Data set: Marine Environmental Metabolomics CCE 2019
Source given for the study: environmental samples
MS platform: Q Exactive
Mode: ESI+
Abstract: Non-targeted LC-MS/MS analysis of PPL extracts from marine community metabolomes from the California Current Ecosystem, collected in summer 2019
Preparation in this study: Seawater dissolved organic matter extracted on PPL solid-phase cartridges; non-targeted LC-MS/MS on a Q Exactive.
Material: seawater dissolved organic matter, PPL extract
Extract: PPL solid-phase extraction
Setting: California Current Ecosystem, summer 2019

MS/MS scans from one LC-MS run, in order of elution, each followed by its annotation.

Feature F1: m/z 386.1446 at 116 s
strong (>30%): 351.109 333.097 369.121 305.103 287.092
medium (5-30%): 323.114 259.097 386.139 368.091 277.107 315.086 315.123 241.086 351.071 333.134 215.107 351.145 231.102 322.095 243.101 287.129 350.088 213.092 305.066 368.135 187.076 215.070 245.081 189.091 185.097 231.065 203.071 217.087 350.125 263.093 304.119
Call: Ion C17H24NO9+, likely [M+NH4]+ of C17H20O9; structure open. (p = 0.95).
Peaks: 185.097: C13H13O+; 187.076: C12H11O2+; 189.091: C12H13O2+; 203.071: C12H11O3+; 213.092: C14H13O2+; 215.107: C14H15O2+; 217.087: C13H13O3+; 231.102: C14H15O3+; 241.086: C15H13O3+; 243.101: C15H15O3+; 245.081: C14H13O4+; 259.097: C15H15O4+; 263.093: C14H15O5+; 277.107: C15H17O5+; 287.092: C16H15O5+ (CH9NO4 lost); 304.119: C16H18NO5+ (CH6O4 lost); 305.103: C16H17O6+ (CH7NO3 lost); 315.086: C17H15O6+ (H9NO3 lost); 323.114: C16H19O7+ (CH5NO2 lost); 333.097: C17H17O7+ (2 H2O + NH3 lost); 350.125: C17H20NO7+ (2 H2O lost); 351.109: C17H19O8+ (H2O + NH3 lost); 368.135: C17H22NO8+ (H2O lost)

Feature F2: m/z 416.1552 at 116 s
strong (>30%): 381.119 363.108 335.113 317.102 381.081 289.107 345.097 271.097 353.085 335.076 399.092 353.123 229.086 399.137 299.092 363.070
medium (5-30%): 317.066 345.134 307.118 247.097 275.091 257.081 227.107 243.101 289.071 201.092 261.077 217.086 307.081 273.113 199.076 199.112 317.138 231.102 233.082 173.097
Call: Ion C18H26NO10+, likely [M+NH4]+ of C18H22O10; structure open. (p = 0.97).
Peaks: 173.097: C12H13O+; 199.076: C13H11O2+; 199.112: C14H15O+; 201.092: C13H13O2+; 217.086: C13H13O3+; 227.107: C15H15O2+; 231.102: C14H15O3+; 233.082: C13H13O4+; 243.101: C15H15O3+; 247.097: C14H15O4+; 257.081: C15H13O4+; 271.097: C16H15O4+; 273.113: C16H17O4+; 289.071: C15H13O6+; 289.107: C16H17O5+; 299.092: C17H15O5+; 307.081: C15H15O7+; 307.118: C16H19O6+; 317.066: C16H13O7+ (C2H13NO3 lost); 317.102: C17H17O6+ (CH9NO4 lost); 335.113: C17H19O7+ (CH7NO3 lost); 345.097: C18H17O7+ (H9NO3 lost); 363.108: C18H19O8+ (2 H2O + NH3 lost); 381.119: C18H21O9+ (H2O + NH3 lost)

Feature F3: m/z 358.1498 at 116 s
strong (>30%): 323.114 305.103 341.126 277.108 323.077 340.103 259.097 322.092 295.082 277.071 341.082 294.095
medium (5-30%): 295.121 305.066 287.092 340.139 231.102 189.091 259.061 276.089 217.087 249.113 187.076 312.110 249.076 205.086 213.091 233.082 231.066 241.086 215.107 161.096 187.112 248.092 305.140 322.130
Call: Ion formula C16H24NO8+; adduct and structure open. (p = 1.00).
Peaks: 161.096: C11H13O+; 187.076: C12H11O2+; 187.112: C13H15O+; 189.091: C12H13O2+; 205.086: C12H13O3+; 213.091: C14H13O2+; 215.107: C14H15O2+; 217.087: C13H13O3+; 231.066: C13H11O4+; 231.102: C14H15O3+; 233.082: C13H13O4+; 241.086: C15H13O3+; 248.092: C13H14NO4+; 249.076: C13H13O5+; 249.113: C14H17O4+; 259.061: C14H11O5+ (C2H13NO3 lost); 259.097: C15H15O4+ (CH9NO4 lost); 277.071: C14H13O6+ (C2H11NO2 lost); 277.108: C15H17O5+ (CH7NO3 lost); 287.092: C16H15O5+ (H9NO3 lost); 295.082: C14H15O7+ (C2H9NO lost); 305.103: C16H17O6+ (2 H2O + NH3 lost); 322.130: C16H20NO6+ (2 H2O lost); 323.114: C16H19O7+ (H2O + NH3 lost); 340.139: C16H22NO7+ (H2O lost)

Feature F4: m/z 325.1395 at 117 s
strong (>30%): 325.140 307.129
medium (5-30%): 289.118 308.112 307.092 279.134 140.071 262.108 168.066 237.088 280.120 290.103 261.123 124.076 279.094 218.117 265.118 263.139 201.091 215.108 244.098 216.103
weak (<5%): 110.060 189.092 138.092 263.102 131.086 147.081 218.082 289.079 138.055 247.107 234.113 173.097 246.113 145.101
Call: Ion formula C15H21N2O6+; adduct and structure open. (p = 0.99).
Peaks: 110.060: C6H8NO+; 124.076: C7H10NO+; 131.086: C10H11+; 138.055: C7H8NO2+; 138.092: C8H12NO+; 140.071: C7H10NO2+; 147.081: C10H11O+; 168.066: C8H10NO3+; 173.097: C12H13O+; 189.092: C12H13O2+; 201.091: C13H13O2+; 215.108: C14H15O2+; 216.103: C13H14NO2+; 218.082: C12H12NO3+; 234.113: C13H16NO3+ (C2H5NO3 lost); 237.088: C11H13N2O4+ (C4H8O2 lost); 244.098: C14H14NO3+ (CH7NO3 lost); 246.113: C14H16NO3+ (CH5NO3 lost); 262.108: C14H16NO4+ (CH5NO2 lost); 290.103: C15H16NO5+ (H2O + NH3 lost); 307.129: C15H19N2O5+ (H2O lost); 325.140: precursor

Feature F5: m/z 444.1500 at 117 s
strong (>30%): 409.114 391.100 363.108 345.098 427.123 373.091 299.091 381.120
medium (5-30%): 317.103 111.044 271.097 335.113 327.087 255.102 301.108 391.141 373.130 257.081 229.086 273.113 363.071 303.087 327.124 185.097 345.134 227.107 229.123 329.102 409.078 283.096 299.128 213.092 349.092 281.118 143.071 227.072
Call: Ion C19H26NO11+, likely [M+NH4]+ of C19H22O11; structure open. (p = 0.97).
Peaks: 111.044: C6H7O2+; 143.071: C7H11O3+; 185.097: C13H13O+; 213.092: C14H13O2+; 227.072: C14H11O3+; 227.107: C15H15O2+; 229.086: C14H13O3+; 229.123: C15H17O2+; 255.102: C16H15O3+; 271.097: C16H15O4+; 273.113: C16H17O4+; 281.118: C18H17O3+; 299.128: C18H19O4+; 301.108: C17H17O5+; 303.087: C16H15O6+; 317.103: C17H17O6+; 327.087: C18H15O6+; 329.102: C18H17O6+; 335.113: C17H19O7+; 345.098: C18H17O7+ (CH9NO4 lost); 349.092: C17H17O8+ (C2H9NO3 lost); 363.108: C18H19O8+ (CH7NO3 lost); 381.120: C18H21O9+ (CH5NO2 lost); 409.114: C19H21O10+ (H2O + NH3 lost)

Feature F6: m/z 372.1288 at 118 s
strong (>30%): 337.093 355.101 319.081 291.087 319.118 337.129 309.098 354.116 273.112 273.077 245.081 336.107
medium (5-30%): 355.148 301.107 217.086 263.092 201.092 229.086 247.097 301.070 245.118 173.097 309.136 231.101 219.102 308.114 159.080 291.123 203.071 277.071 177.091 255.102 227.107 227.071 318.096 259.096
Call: Ion formula C16H22NO9+; adduct and structure open. (p = 1.00).
Peaks: 159.080: C11H11O+; 173.097: C12H13O+; 177.091: C11H13O2+; 201.092: C13H13O2+; 203.071: C12H11O3+; 217.086: C13H13O3+; 219.102: C13H15O3+; 227.071: C14H11O3+; 227.107: C15H15O2+; 229.086: C14H13O3+; 245.081: C14H13O4+; 245.118: C15H17O3+; 247.097: C14H15O4+; 263.092: C14H15O5+; 273.077: C15H13O5+ (CH9NO4 lost); 277.071: C14H13O6+ (C2H9NO3 lost); 291.087: C15H15O6+ (CH7NO3 lost); 308.114: C15H18NO6+ (CH2O2 + H2O lost); 309.098: C15H17O7+ (CH5NO2 lost); 318.096: C13H18O9+•; 319.081: C16H15O7+ (2 H2O + NH3 lost); 337.093: C16H17O8+ (H2O + NH3 lost)

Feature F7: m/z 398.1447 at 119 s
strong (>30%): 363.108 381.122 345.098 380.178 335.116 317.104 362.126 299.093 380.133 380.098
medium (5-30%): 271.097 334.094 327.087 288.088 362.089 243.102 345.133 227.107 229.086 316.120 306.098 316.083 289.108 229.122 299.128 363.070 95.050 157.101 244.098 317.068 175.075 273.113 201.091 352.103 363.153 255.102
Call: Ion formula C18H24NO9+; adduct and structure open. (p = 0.98).
Peaks: 95.050: C6H7O+; 175.075: C11H11O2+; 201.091: C13H13O2+; 227.107: C15H15O2+; 229.086: C14H13O3+; 229.122: C15H17O2+; 243.102: C15H15O3+; 244.098: C14H14NO3+; 255.102: C16H15O3+; 271.097: C16H15O4+; 273.113: C16H17O4+; 288.088: C15H14NO5+; 289.108: C16H17O5+; 299.093: C17H15O5+ (CH9NO4 lost); 306.098: C15H16NO6+ (C3H8O3 lost); 316.083: C16H14NO6+ (C2H10O3 lost); 327.087: C18H15O6+ (H9NO3 lost); 345.098: C18H17O7+ (2 H2O + NH3 lost); 352.103: C16H18NO8+ (C2H6O lost); 363.108: C18H19O8+ (H2O + NH3 lost)

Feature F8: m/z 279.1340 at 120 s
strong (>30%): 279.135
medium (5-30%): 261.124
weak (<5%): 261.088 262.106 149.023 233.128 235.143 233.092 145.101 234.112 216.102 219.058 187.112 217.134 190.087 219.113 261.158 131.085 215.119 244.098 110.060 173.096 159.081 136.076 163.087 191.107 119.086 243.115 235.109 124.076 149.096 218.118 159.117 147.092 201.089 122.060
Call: Ion formula C14H19N2O4+; adduct and structure open. (p = 0.94).
Peaks: 110.060: C6H8NO+; 119.086: C9H11+; 122.060: C7H8NO+; 124.076: C7H10NO+; 131.085: C10H11+; 136.076: C8H10NO+; 147.092: C9H11N2+; 149.023: C8H5O3+; 149.096: C10H13O+; 159.081: C11H11O+; 159.117: C12H15+; 163.087: C9H11N2O+; 173.096: C12H13O+; 187.112: C13H15O+ (CH4N2O3 lost); 190.087: C11H12NO2+ (C3H7NO2 lost); 191.107: C12H15O2+ (C2H4N2O2 lost); 215.119: C13H15N2O+ (CH2O2 + H2O lost); 216.102: C13H14NO2+ (CH5NO2 lost); 217.134: C13H17N2O+ (CH2O3 lost); 218.118: C13H16NO2+ (CH3NO2 lost); 219.113: C12H15N2O2+ (C2H4O2 lost); 235.109: C12H15N2O3+ (C2H4O lost); 244.098: C14H14NO3+ (H2O + NH3 lost); 261.124: C14H17N2O3+ (H2O lost); 279.135: precursor

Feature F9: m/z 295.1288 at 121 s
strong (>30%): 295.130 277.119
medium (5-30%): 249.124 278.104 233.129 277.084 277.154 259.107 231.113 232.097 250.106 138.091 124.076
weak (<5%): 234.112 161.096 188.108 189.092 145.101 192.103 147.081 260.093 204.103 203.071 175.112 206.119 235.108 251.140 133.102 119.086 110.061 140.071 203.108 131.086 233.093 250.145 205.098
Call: Ion formula C14H19N2O5+; adduct and structure open. (p = 1.00).
Peaks: 110.061: C6H8NO+; 119.086: C9H11+; 124.076: C7H10NO+; 131.086: C10H11+; 133.102: C10H13+; 138.091: C8H12NO+; 140.071: C7H10NO2+; 147.081: C10H11O+; 161.096: C11H13O+; 175.112: C12H15O+; 188.108: C12H14NO+; 189.092: C12H13O2+; 192.103: C11H14NO2+; 203.071: C12H11O3+ (C2H8N2O2 lost); 203.108: C13H15O2+ (CH4N2O3 lost); 204.103: C12H14NO2+ (C2H5NO3 lost); 205.098: C11H13N2O2+ (C3H6O3 lost); 206.119: C12H16NO2+ (C2H3NO3 lost); 231.113: C13H15N2O2+ (CH2O2 + H2O lost); 232.097: C13H14NO3+ (CH5NO2 lost); 233.093: C12H13N2O3+ (C2H6O2 lost); 233.129: C13H17N2O2+ (CH2O3 lost); 235.108: C12H15N2O3+ (C2H4O2 lost); 249.124: C13H17N2O3+ (CH2O2 lost); 251.140: C13H19N2O3+ (CO2 lost); 260.093: C14H14NO4+ (H2O + NH3 lost); 277.119: C14H17N2O4+ (H2O lost); 278.104: C14H16NO5+ (NH3 lost); 295.130: precursor

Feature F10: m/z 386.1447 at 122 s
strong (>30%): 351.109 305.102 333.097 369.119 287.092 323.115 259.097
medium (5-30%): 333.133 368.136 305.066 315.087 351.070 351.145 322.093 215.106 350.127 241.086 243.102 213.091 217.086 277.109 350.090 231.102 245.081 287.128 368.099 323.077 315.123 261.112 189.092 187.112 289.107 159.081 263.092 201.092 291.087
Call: Ion formula C17H24NO9+; adduct and structure open. (p = 1.00).
Peaks: 159.081: C11H11O+; 187.112: C13H15O+; 189.092: C12H13O2+; 201.092: C13H13O2+; 215.106: C14H15O2+; 217.086: C13H13O3+; 231.102: C14H15O3+; 241.086: C15H13O3+; 243.102: C15H15O3+; 245.081: C14H13O4+; 259.097: C15H15O4+; 261.112: C15H17O4+; 263.092: C14H15O5+; 277.109: C15H17O5+; 287.092: C16H15O5+ (CH9NO4 lost); 291.087: C15H15O6+ (C2H9NO3 lost); 305.066: C15H13O7+ (C2H11NO2 lost); 305.102: C16H17O6+ (CH7NO3 lost); 315.087: C17H15O6+ (H9NO3 lost); 322.093: C15H16NO7+ (C2H8O2 lost); 323.077: C15H15O8+ (C2H9NO lost); 333.097: C17H17O7+ (2 H2O + NH3 lost); 351.109: C17H19O8+ (H2O + NH3 lost); 368.136: C17H22NO8+ (H2O lost); 369.119: C17H21O9+ (NH3 lost)

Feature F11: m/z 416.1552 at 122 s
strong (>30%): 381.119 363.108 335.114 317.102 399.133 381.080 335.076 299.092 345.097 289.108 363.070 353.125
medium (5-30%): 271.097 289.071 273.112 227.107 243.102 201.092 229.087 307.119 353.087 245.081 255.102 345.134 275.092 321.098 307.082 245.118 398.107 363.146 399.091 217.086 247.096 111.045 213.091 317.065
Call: Ion C18H26NO10+, likely [M+NH4]+ of C18H22O10; structure open. (p = 0.98).
Peaks: 111.045: C6H7O2+; 201.092: C13H13O2+; 213.091: C14H13O2+; 217.086: C13H13O3+; 227.107: C15H15O2+; 243.102: C15H15O3+; 245.118: C15H17O3+; 247.096: C14H15O4+; 255.102: C16H15O3+; 271.097: C16H15O4+; 273.112: C16H17O4+; 275.092: C15H15O5+; 289.071: C15H13O6+; 289.108: C16H17O5+; 299.092: C17H15O5+; 307.082: C15H15O7+; 307.119: C16H19O6+; 317.102: C17H17O6+ (CH9NO4 lost); 321.098: C16H17O7+ (C2H9NO3 lost); 335.114: C17H19O7+ (CH7NO3 lost); 345.097: C18H17O7+ (H9NO3 lost); 353.125: C17H21O8+ (CH5NO2 lost); 363.108: C18H19O8+ (2 H2O + NH3 lost); 381.119: C18H21O9+ (H2O + NH3 lost)

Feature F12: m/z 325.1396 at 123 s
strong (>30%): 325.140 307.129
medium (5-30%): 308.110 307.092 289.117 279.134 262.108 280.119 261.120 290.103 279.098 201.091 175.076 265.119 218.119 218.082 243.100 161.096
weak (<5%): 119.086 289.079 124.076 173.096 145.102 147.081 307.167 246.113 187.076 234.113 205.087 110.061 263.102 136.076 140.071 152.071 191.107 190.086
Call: Ion formula C15H21N2O6+; adduct and structure open. (p = 0.99).
Peaks: 110.061: C6H8NO+; 119.086: C9H11+; 124.076: C7H10NO+; 136.076: C8H10NO+; 140.071: C7H10NO2+; 147.081: C10H11O+; 152.071: C8H10NO2+; 161.096: C11H13O+; 173.096: C12H13O+; 175.076: C11H11O2+; 187.076: C12H11O2+; 190.086: C11H12NO2+; 191.107: C12H15O2+; 201.091: C13H13O2+; 205.087: C12H13O3+; 218.082: C12H12NO3+; 218.119: C13H16NO2+; 234.113: C13H16NO3+ (C2H5NO3 lost); 246.113: C14H16NO3+ (CH5NO3 lost); 262.108: C14H16NO4+ (CH5NO2 lost); 265.119: C13H17N2O4+ (C2H4O2 lost); 279.098: C13H15N2O5+ (C2H6O lost); 279.134: C14H19N2O4+ (CH2O2 lost); 280.119: C14H18NO5+ (CH3NO lost); 290.103: C15H16NO5+ (H2O + NH3 lost); 307.129: C15H19N2O5+ (H2O lost); 325.140: precursor
